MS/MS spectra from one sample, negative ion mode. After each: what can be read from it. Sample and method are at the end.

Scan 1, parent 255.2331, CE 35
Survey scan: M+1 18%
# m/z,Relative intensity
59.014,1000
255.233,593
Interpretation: C16H31O2-; most likely C16H32O2 as [M-H]-. No structure assigned. (p = 0.91). RT = 16.8 min.
Structure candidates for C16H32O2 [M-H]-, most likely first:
  Tetradecyl acetate, CCCCCCCCCCCCCCOC(C)=O: 0.13
  something else: 0.87

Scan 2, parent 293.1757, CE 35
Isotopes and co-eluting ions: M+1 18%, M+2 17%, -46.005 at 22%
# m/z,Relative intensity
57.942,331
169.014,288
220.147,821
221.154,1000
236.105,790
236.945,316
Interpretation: The ion is C17H25O4-. (p = 1.00). RT = 16.9 min

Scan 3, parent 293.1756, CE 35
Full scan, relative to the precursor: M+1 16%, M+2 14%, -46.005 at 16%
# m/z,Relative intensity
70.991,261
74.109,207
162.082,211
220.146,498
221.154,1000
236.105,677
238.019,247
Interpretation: The ion is C17H25O4-. (p = 1.00). RT = 17.0 min

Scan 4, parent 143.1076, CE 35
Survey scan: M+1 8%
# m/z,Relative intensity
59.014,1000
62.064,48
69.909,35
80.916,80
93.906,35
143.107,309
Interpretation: The ion is C8H15O2-. (p = 0.99). RT = 17.1 min

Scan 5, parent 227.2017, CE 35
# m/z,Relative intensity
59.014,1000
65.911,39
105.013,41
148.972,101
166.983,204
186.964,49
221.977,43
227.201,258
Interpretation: C14H27O2-; most likely C14H28O2 as [M-H]-. No structure assigned. Class: Fatty Acyls. (p = 0.94). RT = 17.2 min.
Structure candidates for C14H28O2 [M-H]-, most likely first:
  Dodecyl acetate, CCCCCCCCCCCCOC(C)=O: 0.11
  Myristic acid, CCCCCCCCCCCCCC(=O)O: 0.10
  something else: 0.79

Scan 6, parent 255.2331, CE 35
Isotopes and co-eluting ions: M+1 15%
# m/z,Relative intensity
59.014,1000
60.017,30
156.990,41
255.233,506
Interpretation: C16H31O2-; most likely C16H32O2 as [M-H]-. No structure assigned. Class: Fatty Acyls. (p = 0.94). RT = 17.2 min.
Structure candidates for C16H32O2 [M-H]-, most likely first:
  Palmitic acid, CCCCCCCCCCCCCCCC(=O)O: 0.30
  Tetradecyl acetate, CCCCCCCCCCCCCCOC(C)=O: 0.07
  something else: 0.63

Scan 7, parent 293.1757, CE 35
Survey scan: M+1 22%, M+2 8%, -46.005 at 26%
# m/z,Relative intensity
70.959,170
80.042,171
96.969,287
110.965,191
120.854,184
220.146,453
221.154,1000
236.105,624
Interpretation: The ion is C17H25O4-. (p = 1.00). RT = 17.2 min

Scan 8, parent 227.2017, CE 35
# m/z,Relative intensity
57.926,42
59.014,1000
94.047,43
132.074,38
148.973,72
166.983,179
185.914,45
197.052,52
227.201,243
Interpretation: C14H27O2-; most likely C14H28O2 as [M-H]-. No structure assigned. Class: Fatty Acyls. (p = 0.93). RT = 17.2 min.
Structure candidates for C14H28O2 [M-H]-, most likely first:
  Dodecyl acetate, CCCCCCCCCCCCOC(C)=O: 0.11
  Myristic acid, CCCCCCCCCCCCCC(=O)O: 0.10
  something else: 0.79

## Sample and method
Organism or sample type: Vibrio cholerae
Mass spectrometer: Thermo Fusion Orbitrap
Study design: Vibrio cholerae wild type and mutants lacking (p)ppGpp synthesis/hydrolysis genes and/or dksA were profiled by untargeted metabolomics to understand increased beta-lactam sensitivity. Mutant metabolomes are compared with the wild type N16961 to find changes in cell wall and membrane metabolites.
This injection: strain: N16961 background; method: hilic neg; material: bacterial cells; factor: mutanat; sample source: Bacterial origin
Data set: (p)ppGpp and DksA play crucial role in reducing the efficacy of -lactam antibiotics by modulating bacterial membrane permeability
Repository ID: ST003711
